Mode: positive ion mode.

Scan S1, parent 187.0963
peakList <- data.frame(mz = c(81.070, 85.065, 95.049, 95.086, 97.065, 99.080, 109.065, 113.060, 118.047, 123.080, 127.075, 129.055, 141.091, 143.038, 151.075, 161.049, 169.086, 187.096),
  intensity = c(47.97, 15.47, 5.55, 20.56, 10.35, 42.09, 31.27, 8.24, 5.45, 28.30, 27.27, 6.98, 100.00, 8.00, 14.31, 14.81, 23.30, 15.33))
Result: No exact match. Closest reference: Sebacic acid, O=C(O)CCCCCCCCC(=O)O ([M+H-H2O]+ 185.1172), shifted by +1.9793 (+O -CH2). Ion formula C9H15O4+. The scaffold is a hypothesis. It comes off at 0.9 min.
Fragment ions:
187.096 = C9H15O4+ precursor
169.086 = C9H13O3+
151.075 = C9H11O2+
141.091 = C8H13O2+
123.080 = C8H11O+
109.065 = C7H9O+
99.080 = C6H11O+
97.065 = C6H9O+
95.086 = C7H11+
95.049 = C6H7O+
85.065 = C5H9O+
81.070 = C6H9+

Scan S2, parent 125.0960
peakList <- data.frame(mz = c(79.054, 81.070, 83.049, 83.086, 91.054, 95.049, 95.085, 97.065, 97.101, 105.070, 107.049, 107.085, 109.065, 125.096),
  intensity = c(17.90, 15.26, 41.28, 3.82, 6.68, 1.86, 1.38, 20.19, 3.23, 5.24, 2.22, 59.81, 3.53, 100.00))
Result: Composition C8H13O+; not identified further. Likely class: Organooxygen compounds. It comes off at 1.0 min.
Fragment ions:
109.065 = C7H9O+
107.085 = C8H11+
97.101 = C7H13+
97.065 = C6H9O+
91.054 = C7H7+
83.086 = C6H11+
83.049 = C5H7O+
81.070 = C6H9+
79.054 = C6H7+

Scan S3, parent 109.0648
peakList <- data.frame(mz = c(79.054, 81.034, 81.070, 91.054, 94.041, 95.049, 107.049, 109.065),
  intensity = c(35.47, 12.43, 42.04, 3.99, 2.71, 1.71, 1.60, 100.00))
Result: Composition C7H9O+; not identified further. It comes off at 0.8 min.
Fragment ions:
109.065 = C7H9O+ precursor
95.049 = C6H7O+
91.054 = C7H7+
81.070 = C6H9+
81.034 = C5H5O+
79.054 = C6H7+

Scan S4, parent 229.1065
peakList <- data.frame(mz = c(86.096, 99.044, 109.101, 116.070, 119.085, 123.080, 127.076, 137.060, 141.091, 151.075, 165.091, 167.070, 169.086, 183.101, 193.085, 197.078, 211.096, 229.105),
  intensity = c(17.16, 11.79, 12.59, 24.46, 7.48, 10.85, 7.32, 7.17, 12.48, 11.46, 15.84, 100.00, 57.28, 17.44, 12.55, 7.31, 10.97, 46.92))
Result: Formula only (level 4): C11H16O5, [M+H]+. It comes off at 0.7 min.
Fragment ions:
229.105 = C11H17O5+ precursor
211.096 = C11H15O4+
193.085 = C11H13O3+
183.101 = C10H15O3+
169.086 = C9H13O3+
167.070 = C9H11O3+
165.091 = C10H13O2+
151.075 = C9H11O2+
141.091 = C8H13O2+
137.060 = C8H9O2+
127.076 = C7H11O2+
123.080 = C8H11O+
119.085 = C9H11+
109.101 = C8H13+
99.044 = C5H7O2+

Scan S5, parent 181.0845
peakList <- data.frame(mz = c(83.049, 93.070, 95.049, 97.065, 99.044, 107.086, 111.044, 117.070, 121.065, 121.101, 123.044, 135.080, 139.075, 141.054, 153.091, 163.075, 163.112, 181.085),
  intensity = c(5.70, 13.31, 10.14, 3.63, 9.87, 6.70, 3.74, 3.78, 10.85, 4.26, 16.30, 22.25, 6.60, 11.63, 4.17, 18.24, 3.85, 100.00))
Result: Composition C10H13O3+; not identified further. It comes off at 1.1 min.
Fragment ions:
181.085 = C10H13O3+ precursor
163.075 = C10H11O2+
153.091 = C9H13O2+
141.054 = C7H9O3+
139.075 = C8H11O2+
123.044 = C7H7O2+
121.065 = C8H9O+
117.070 = C9H9+
111.044 = C6H7O2+
107.086 = C8H11+
99.044 = C5H7O2+
97.065 = C6H9O+
95.049 = C6H7O+
93.070 = C7H9+
83.049 = C5H7O+

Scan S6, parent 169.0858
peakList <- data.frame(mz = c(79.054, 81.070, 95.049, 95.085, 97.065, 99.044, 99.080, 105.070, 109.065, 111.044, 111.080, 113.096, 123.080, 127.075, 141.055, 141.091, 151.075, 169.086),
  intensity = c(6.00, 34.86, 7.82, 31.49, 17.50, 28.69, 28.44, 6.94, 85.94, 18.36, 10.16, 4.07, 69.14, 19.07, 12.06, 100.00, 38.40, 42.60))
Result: Composition C9H13O3+; not identified further. It comes off at 0.8 min.
Fragment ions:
169.086 = C9H13O3+ precursor
151.075 = C9H11O2+
141.091 = C8H13O2+
141.055 = C7H9O3+
127.075 = C7H11O2+
123.080 = C8H11O+
113.096 = C7H13O+
111.080 = C7H11O+
111.044 = C6H7O2+
109.065 = C7H9O+
105.070 = C8H9+
99.080 = C6H11O+
99.044 = C5H7O2+
97.065 = C6H9O+
95.085 = C7H11+
95.049 = C6H7O+
81.070 = C6H9+
79.054 = C6H7+

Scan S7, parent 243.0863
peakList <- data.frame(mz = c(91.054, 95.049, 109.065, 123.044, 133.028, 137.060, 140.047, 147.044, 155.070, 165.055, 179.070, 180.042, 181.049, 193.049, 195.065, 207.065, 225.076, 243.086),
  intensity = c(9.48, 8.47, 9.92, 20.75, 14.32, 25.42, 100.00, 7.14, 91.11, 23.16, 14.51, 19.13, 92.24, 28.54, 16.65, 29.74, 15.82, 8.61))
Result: Ion C11H15O6+, likely [M+H]+ of C11H14O6; structure open. Likely class: Organooxygen compounds. It comes off at 1.2 min.
Possible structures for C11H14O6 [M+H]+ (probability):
2,3-dihydroxy-1-(4-hydroxy-3,5-dimethoxyphenyl)propan-1-one, COc1cc(C(=O)C(O)CO)cc(OC)c1O 0.48
methyl 2-hydroxy-2-(4-hydroxy-3,5-dimethoxyphenyl)acetate, COC(=O)C(O)c1cc(OC)c(O)c(OC)c1 0.04
other 0.48
Fragment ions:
243.086 = C11H15O6+ precursor
225.076 = C11H13O5+
207.065 = C11H11O4+
195.065 = C10H11O4+
193.049 = C10H9O4+
181.049 = C9H9O4+
180.042 = C9H8O4+•
179.070 = C10H11O3+
165.055 = C9H9O3+
155.070 = C8H11O3+
147.044 = C9H7O2+
140.047 = C7H8O3+•
137.060 = C8H9O2+
133.028 = C8H5O2+
123.044 = C7H7O2+
109.065 = C7H9O+
95.049 = C6H7O+
91.054 = C7H7+

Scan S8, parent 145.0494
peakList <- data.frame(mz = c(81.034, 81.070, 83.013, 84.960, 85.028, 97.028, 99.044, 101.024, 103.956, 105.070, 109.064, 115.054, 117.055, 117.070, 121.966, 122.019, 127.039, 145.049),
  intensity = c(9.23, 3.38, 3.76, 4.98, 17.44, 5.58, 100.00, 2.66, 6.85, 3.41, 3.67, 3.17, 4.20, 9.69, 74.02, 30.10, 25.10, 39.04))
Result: Composition C6H9O4+; not identified further. It comes off at 0.7 min.
Fragment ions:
145.049 = C6H9O4+ precursor
127.039 = C6H7O3+
117.055 = C5H9O3+
99.044 = C5H7O2+
97.028 = C5H5O2+
85.028 = C4H5O2+
81.034 = C5H5O+

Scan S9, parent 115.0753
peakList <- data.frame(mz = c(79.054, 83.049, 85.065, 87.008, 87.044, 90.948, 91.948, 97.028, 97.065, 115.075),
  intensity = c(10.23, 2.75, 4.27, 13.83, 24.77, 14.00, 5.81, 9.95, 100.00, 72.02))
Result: Composition C6H11O2+; not identified further. It comes off at 0.7 min.
Fragment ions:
115.075 = C6H11O2+ precursor
97.065 = C6H9O+
87.044 = C4H7O2+
85.065 = C5H9O+
79.054 = C6H7+

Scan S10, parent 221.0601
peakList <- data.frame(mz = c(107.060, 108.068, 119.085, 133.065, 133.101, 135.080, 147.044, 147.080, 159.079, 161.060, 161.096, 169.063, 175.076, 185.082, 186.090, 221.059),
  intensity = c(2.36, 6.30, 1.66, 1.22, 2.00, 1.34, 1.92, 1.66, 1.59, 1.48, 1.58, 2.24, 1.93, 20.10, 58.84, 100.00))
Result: No annotation. It comes off at 0.8 min.

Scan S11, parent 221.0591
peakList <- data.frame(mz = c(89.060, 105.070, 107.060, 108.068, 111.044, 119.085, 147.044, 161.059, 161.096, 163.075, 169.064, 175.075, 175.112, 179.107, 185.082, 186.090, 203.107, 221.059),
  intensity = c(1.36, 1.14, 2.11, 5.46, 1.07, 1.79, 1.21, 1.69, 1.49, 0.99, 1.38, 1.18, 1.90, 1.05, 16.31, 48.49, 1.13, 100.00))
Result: Ion C10H10ClN4+, likely [M+H]+ of C10H9ClN4; structure open. It comes off at 0.9 min.
Possible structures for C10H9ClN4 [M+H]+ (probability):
4-N-(6-chloropyridazin-3-yl)benzene-1,4-diamine, Nc1ccc(Nc2ccc(Cl)nn2)cc1 0.29
4-N-(5-chloropyrimidin-2-yl)benzene-1,4-diamine, Nc1ccc(Nc2ncc(Cl)cn2)cc1 0.04
Nc1ccc(Nc2nccc(Cl)n2)cc1 (in silico) 0.03
other 0.64
Fragment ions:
221.059 = C10H10ClN4+ precursor
186.090 = C10H10N4+•
185.082 = C10H9N4+
108.068 = C6H8N2+•
107.060 = C6H7N2+

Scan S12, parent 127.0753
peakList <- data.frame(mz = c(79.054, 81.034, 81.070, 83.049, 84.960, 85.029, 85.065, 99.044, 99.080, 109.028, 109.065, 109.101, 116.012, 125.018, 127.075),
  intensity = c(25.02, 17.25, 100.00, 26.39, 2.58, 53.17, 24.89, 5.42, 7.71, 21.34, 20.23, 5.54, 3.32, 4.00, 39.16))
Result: Composition C7H11O2+; not identified further. It comes off at 1.2 min.
Fragment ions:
127.075 = C7H11O2+ precursor
109.065 = C7H9O+
99.080 = C6H11O+
99.044 = C5H7O2+
85.065 = C5H9O+
85.029 = C4H5O2+
83.049 = C5H7O+
81.070 = C6H9+
81.034 = C5H5O+
79.054 = C6H7+

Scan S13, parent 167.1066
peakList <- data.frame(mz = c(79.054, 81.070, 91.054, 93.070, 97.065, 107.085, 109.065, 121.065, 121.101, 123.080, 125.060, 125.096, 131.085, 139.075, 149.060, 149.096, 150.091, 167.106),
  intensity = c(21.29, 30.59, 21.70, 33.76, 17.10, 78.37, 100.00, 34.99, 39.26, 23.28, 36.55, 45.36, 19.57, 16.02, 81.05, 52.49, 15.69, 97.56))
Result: Composition C10H15O2+; not identified further. It comes off at 1.1 min.
Fragment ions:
167.106 = C10H15O2+ precursor
149.096 = C10H13O+
139.075 = C8H11O2+
131.085 = C10H11+
125.060 = C7H9O2+
123.080 = C8H11O+
121.101 = C9H13+
121.065 = C8H9O+
109.065 = C7H9O+
107.085 = C8H11+
97.065 = C6H9O+
93.070 = C7H9+
91.054 = C7H7+
81.070 = C6H9+
79.054 = C6H7+

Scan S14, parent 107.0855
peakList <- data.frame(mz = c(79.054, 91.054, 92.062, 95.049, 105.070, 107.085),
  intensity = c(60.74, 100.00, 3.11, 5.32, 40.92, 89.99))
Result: Composition C8H11+; not identified further. It comes off at 0.9 min.
Possible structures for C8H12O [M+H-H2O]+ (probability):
2,5-dimethylcyclohexa-2,4-dien-1-ol, CC1=CC=C(C)C(O)C1 0.07
1,5-dimethylcyclohexa-2,4-dien-1-ol, CC1=CC=CC(C)(O)C1 0.06
1,4-dimethylcyclohexa-2,4-dien-1-ol, CC1=CCC(C)(O)C=C1 0.05
other 0.82
Fragment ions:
107.085 = C8H11+ precursor
91.054 = C7H7+
79.054 = C6H7+

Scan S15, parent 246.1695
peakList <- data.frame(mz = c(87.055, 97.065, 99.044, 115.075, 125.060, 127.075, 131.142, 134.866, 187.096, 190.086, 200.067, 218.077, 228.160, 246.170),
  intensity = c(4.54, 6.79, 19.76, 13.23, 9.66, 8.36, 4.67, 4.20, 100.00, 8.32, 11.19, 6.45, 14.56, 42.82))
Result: Best ion formula, uncertain: C12H24NO4+. Likely class: Organonitrogen compounds. It comes off at 1.0 min.
Fragment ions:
246.170 = C12H24NO4+ precursor
228.160 = C12H22NO3+
187.096 = C9H15O4+
127.075 = C7H11O2+
125.060 = C7H9O2+
115.075 = C6H11O2+
99.044 = C5H7O2+
97.065 = C6H9O+

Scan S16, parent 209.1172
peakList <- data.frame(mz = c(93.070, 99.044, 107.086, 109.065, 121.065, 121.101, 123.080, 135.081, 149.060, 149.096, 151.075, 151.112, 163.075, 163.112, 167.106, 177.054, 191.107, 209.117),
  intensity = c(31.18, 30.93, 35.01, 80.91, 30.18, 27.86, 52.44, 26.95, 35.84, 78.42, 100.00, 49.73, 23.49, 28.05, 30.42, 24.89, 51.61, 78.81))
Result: Composition C12H17O3+; not identified further. It comes off at 1.2 min.
Fragment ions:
209.117 = C12H17O3+ precursor
191.107 = C12H15O2+
167.106 = C10H15O2+
163.112 = C11H15O+
163.075 = C10H11O2+
151.112 = C10H15O+
151.075 = C9H11O2+
149.096 = C10H13O+
149.060 = C9H9O2+
123.080 = C8H11O+
121.101 = C9H13+
121.065 = C8H9O+
109.065 = C7H9O+
107.086 = C8H11+
99.044 = C5H7O2+
93.070 = C7H9+

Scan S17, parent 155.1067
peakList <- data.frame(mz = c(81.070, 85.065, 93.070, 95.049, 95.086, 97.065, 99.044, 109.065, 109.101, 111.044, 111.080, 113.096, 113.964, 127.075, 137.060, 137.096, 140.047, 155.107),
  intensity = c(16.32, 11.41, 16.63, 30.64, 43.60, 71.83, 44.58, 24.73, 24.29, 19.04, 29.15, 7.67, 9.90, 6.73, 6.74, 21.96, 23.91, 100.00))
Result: Ion C9H15O2+, likely [M+H]+ of C9H14O2; structure open. It comes off at 0.9 min.
Fragment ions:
155.107 = C9H15O2+ precursor
137.096 = C9H13O+
127.075 = C7H11O2+
113.096 = C7H13O+
111.080 = C7H11O+
111.044 = C6H7O2+
109.101 = C8H13+
109.065 = C7H9O+
99.044 = C5H7O2+
97.065 = C6H9O+
95.086 = C7H11+
95.049 = C6H7O+
93.070 = C7H9+
85.065 = C5H9O+
81.070 = C6H9+

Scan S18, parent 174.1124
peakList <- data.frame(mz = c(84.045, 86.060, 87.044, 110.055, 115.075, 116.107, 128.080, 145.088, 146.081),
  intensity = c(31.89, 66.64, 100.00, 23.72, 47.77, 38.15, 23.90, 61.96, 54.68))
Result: Composition C8H16NO3+; not identified further. It comes off at 1.0 min.
Fragment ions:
146.081 = C6H12NO3+
116.107 = C6H14NO+
115.075 = C6H11O2+
87.044 = C4H7O2+
86.060 = C4H8NO+
84.045 = C4H6NO+

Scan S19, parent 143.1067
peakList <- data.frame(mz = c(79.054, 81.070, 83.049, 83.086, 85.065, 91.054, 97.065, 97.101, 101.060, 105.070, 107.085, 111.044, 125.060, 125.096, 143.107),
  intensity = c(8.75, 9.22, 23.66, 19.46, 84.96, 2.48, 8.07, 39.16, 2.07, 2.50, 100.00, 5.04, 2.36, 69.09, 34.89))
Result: Ion C8H15O2+, likely [M+H]+ of C8H14O2; structure open. It comes off at 0.8 min.
Fragment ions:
143.107 = C8H15O2+ precursor
107.085 = C8H11+
97.101 = C7H13+
97.065 = C6H9O+
85.065 = C5H9O+
83.086 = C6H11+
83.049 = C5H7O+
81.070 = C6H9+
79.054 = C6H7+

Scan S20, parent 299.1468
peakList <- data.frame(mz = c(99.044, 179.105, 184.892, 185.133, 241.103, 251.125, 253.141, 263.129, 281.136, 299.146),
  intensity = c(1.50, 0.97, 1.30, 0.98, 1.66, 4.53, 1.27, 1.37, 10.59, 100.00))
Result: Ion C13H24NaO6+, likely [M+Na]+ of C13H24O6; structure open. It comes off at 1.1 min.
Fragment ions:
299.146 = C13H24NaO6+ precursor
281.136 = C13H22NaO5+
253.141 = C12H22NaO4+
251.125 = C12H20NaO4+
99.044 = C5H7O2+

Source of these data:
Organism listed for the study: Homo sapiens
Instrument: Q Exactive
Sample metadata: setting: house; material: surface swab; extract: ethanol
Project: Homechem LCMS data
